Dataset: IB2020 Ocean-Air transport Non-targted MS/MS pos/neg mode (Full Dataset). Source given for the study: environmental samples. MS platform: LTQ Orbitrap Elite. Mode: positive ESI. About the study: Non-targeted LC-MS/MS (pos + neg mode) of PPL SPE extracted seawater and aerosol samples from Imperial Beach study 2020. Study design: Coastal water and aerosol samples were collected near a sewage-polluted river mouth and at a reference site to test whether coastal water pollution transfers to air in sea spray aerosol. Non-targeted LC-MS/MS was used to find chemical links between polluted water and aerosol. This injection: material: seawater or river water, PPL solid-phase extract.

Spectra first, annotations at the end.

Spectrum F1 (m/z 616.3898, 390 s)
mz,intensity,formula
89.0591,9,C4H9O2+
133.0853,10,
229.1424,100,C12H21O4+
273.1686,19,C14H25O5+
317.1943,13,C16H29O6+
361.2197,4,
Spectrum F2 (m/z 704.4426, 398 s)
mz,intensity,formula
89.0591,14,C4H9O2+
133.0853,13,
177.1116,2,
229.1425,100,C12H21O4+
255.1577,4,C14H23O4+
273.1684,21,C14H25O5+
317.1945,13,C16H29O6+
361.2200,4,C18H33O7+
Spectrum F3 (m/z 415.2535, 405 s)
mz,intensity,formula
87.0435,6,C4H7O2+
89.0592,100,C4H9O2+
90.0624,2,
107.0696,7,C4H11O3+
109.0278,3,
130.0858,4,
133.0853,71,
134.0889,2,
177.1114,9,C8H17O4+
Spectrum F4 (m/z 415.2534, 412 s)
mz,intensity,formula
87.0436,6,C4H7O2+
89.0591,100,C4H9O2+
107.0698,8,C4H11O3+
130.0856,4,
131.0697,2,C6H11O3+
133.0853,85,
134.0885,3,
177.1115,13,C8H17O4+
Spectrum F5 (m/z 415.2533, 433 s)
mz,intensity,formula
87.0436,6,C4H7O2+
89.0592,100,C4H9O2+
107.0698,8,C4H11O3+
126.0214,4,
130.0856,4,
131.0697,3,C6H11O3+
133.0854,86,
177.1116,14,C8H17O4+
256.1904,3,
397.2007,2,
Spectrum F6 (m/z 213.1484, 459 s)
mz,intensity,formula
57.0686,20,C4H9+
57.0715,5,
127.0749,88,C7H11O2+
139.0746,11,C8H11O2+
143.0839,4,C11H11+
153.0894,4,C9H13O2+
157.1008,11,
171.0801,7,
171.1161,11,
171.1370,7,C10H19O2+
185.0959,16,
185.1319,10,
195.1374,100,C12H19O2+
213.1478,55,precursor
Spectrum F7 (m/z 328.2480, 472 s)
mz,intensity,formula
123.0800,3,C8H11O+
135.1164,4,C10H15+
140.1066,25,C8H14NO+
141.0906,5,
158.1171,100,C8H16NO2+
159.1205,6,
176.1276,70,C8H18NO3+
177.1312,4,
310.2370,14,C18H32NO3+
328.2474,21,precursor
Spectrum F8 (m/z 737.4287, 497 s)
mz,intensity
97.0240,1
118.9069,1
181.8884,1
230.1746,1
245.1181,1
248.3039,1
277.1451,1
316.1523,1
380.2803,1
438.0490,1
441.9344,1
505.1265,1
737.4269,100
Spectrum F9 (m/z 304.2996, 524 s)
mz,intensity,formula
58.0649,1,C3H8N+
91.0539,8,C7H7+
92.0572,1,
212.2371,14,C14H30N+
213.2406,2,
304.2995,100,precursor
Spectrum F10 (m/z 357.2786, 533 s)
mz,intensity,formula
109.1005,7,C8H13+
121.1004,6,C9H13+
135.1163,9,C10H15+
147.1167,7,C11H15+
161.1319,6,C12H17+
215.1786,9,C16H23+
221.1530,10,C14H21O2+
235.1676,6,C15H23O2+
247.1685,16,C16H23O2+
261.1834,9,C17H25O2+
275.2003,10,C18H27O2+
339.1939,7,
339.2296,8,
357.2780,100,precursor
Spectrum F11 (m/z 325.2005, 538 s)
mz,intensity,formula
57.0694,15,C4H9+
149.0954,51,C10H13O+
163.1110,11,C11H15O+
191.1058,44,C12H15O2+
201.1630,10,C15H21+
223.1317,12,C13H19O3+
229.1577,38,C16H21O+
247.1681,33,C16H23O2+
257.1525,17,C17H21O2+
275.1630,48,C17H23O3+
275.1985,12,
279.1942,100,C17H27O3+
293.1735,11,C17H25O4+
293.2094,19,
Spectrum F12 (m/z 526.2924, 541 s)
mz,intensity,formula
62.0600,3,C2H8NO+
81.0693,3,C6H9+
93.0695,4,C7H9+
104.1066,2,C5H14NO+
105.0695,3,C8H9+
107.0851,3,C8H11+
119.0853,2,C9H11+
131.0848,3,C10H11+
157.1008,3,C12H13+
159.1155,2,C12H15+
184.0723,2,C5H15NO4P+
354.2766,4,C24H36NO+
385.2726,19,C25H37O3+
526.2901,100,precursor
Spectrum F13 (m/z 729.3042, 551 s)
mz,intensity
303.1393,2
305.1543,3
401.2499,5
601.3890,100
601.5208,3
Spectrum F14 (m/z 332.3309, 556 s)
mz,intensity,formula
58.0648,1,C3H8N+
91.0538,7,C7H7+
240.2682,13,C16H34N+
241.2716,2,
332.3305,100,precursor
Spectrum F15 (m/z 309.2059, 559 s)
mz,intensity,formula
83.0851,11,C6H11+
85.0279,11,C4H5O2+
115.0385,28,C5H7O3+
165.0542,12,C9H9O3+
175.1113,31,C12H15O+
179.1062,17,C11H15O2+
193.1218,61,C12H17O2+
203.1062,11,
221.1166,100,C13H17O3+
249.1843,62,C16H25O2+
253.1428,75,C14H21O4+
277.1794,65,C17H25O3+
277.2148,10,
309.2061,51,precursor
Spectrum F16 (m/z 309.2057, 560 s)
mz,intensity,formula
85.0280,13,C4H5O2+
115.0385,35,C5H7O3+
165.0542,9,C9H9O3+
175.1112,7,C12H15O+
193.1219,15,C12H17O2+
197.0804,5,C10H13O4+
203.1062,6,
221.1167,100,C13H17O3+
222.1201,9,
249.1845,6,C16H25O2+
253.1429,74,C14H21O4+
254.1462,7,
277.1794,7,C17H25O3+
309.2058,17,precursor
Spectrum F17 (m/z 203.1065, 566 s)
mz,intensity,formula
157.1009,1,
161.0957,29,C11H13O+
161.1311,1,
162.0989,1,
170.1084,1,
175.1113,6,C12H15O+
185.1320,8,
203.1065,100,precursor
Spectrum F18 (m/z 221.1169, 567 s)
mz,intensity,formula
57.0695,1,
137.0592,2,
161.0954,2,C11H13O+
165.0540,51,C9H9O3+
175.1112,2,
179.1060,38,C11H15O2+
193.1216,3,C12H17O2+
203.1060,8,C13H15O2+
221.1163,100,precursor
Spectrum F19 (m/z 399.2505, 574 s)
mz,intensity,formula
55.0538,6,
57.0695,15,C4H9+
83.0850,18,C6H11+
89.0592,3,
98.9836,9,H4O4P+
101.0955,30,C6H13O+
124.9992,8,C2H6O4P+
142.1221,3,
143.0098,23,C2H8O5P+
199.0722,100,C6H16O5P+
200.0756,8,
243.0985,4,C8H20O6P+
299.1607,15,C12H28O6P+
300.1642,3,
Spectrum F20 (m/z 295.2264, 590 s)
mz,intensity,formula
85.1008,7,C6H13+
107.0851,3,C8H11+
109.1007,3,C8H13+
113.0957,9,C7H13O+
125.0957,3,C8H13O+
147.1165,3,C11H15+
151.1114,6,C10H15O+
165.1270,17,C11H17O+
207.1375,3,C13H19O2+
249.2207,3,C17H29O+
259.2052,3,C18H27O+
277.2156,49,C18H29O2+
278.2190,9,
295.2259,100,precursor

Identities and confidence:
F1 (616.3898): Likely formula C28H54O13 ([M+NH4]+, ion C28H58NO13+). (p = 0.98).
Possible structures for C28H54O13 [M+NH4]+ (probability): O=C(CCCCCCCCC(=O)OCCOCCOCCOCCOCCO)OCCOCCOCCOCCO (in silico): 9%; O=C(O)CCCCCCCCC(=O)OCCOCCOCCOCCOCCOCCOCCOCCOCCO (in silico): 7%; none of these: 84%
F2 (704.4426): Likely formula C32H62O15 ([M+NH4]+, ion C32H66NO15+). (p = 0.94).
Possible structures for C32H62O15 [M+NH4]+ (probability): O=C(O)CCCCCCCCC(=O)OCCOCCOCCOCCOCCOCCOCCOCCOCCOCCOCCO (in silico): 12%; O=C(CCCCCCCCC(=O)OCCOCCOCCOCCOCCOCCO)OCCOCCOCCOCCOCCO (in silico): 4%; none of these: 84%
F3 (415.2535): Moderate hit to Nonaethylene glycol, OCCOCCOCCOCCOCCOCCOCCOCCOCCO; C18H38O10 as [M+H]+. The formula is firmer than the structure.
F4 (415.2534): [M+H]+ of C18H38O10. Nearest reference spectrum Nonaethylene glycol, OCCOCCOCCOCCOCCOCCOCCOCCOCCO; the fit is partial, so an isomer is as likely. (Organic oxygen compounds > Organooxygen compounds)
F5 (415.2533): Formula C18H38O10, ion [M+H]+. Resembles Nonaethylene glycol (OCCOCCOCCOCCOCCOCCOCCOCCOCCO) but not peak for peak; possibly an isomer. (Organic oxygen compounds > Organooxygen compounds)
F6 (213.1484): Likely formula C12H20O3 ([M+H]+, ion C12H21O3+).
F7 (328.2480): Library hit: CC(C)CC1NC(=O)CCCCCCCC(C)OC(=O)CC1O; C18H33NO4; [M+H]+. Regioisomers cannot be ruled out by MS2.
F8 (737.4287): No annotation.
F9 (304.2996): [M]+ of C21H38N: Benzododecinium, CCCCCCCCCCCC[N+](C)(C)Cc1ccccc1, or an isomer much like it. Class: Benzene and substituted derivatives.
Possible structures for C21H38N [M]+ (probability): Benzododecinium, CCCCCCCCCCCC[N+](C)(C)Cc1ccccc1: 93%; none of these: 7%
F10 (357.2786): Ion formula C24H37O2+; adduct and structure open. Class: Steroids and steroid derivatives. (p = 1.00)
F11 (325.2005): Ion formula C18H29O5+; adduct and structure open. (p = 1.00)
F12 (526.2924): Ion formula C27H45NO7P+; adduct and structure open. Class: Glycerophospholipids.
F13 (729.3042): Unassigned.
F14 (332.3309): [M]+ of C23H42N: Benzyl-dimethyl-tetradecylammonium, CCCCCCCCCCCCCC[N+](C)(C)Cc1ccccc1, or an isomer much like it. Class: Benzene and substituted derivatives.
Possible structures for C23H42N [M]+ (probability): Benzyl-dimethyl-tetradecylammonium, CCCCCCCCCCCCCC[N+](C)(C)Cc1ccccc1: 97%; none of these: 3%
F15 (309.2059): Ion formula C18H29O4+; adduct and structure open.
F16 (309.2057): Ion formula C18H29O4+; adduct and structure open.
F17 (203.1065): Ion formula C13H15O2+; adduct and structure open.
F18 (221.1169): Ion formula C13H17O3+; adduct and structure open.
F19 (399.2505): [M+H]+ of Tri(butoxyethyl)phosphate (C18H39O7P); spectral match. CCCCOCCOP(=O)(OCCOCCCC)OCCOCCCC
F20 (295.2264): Ion formula C18H31O3+; adduct and structure open. Class: Fatty Acyls.
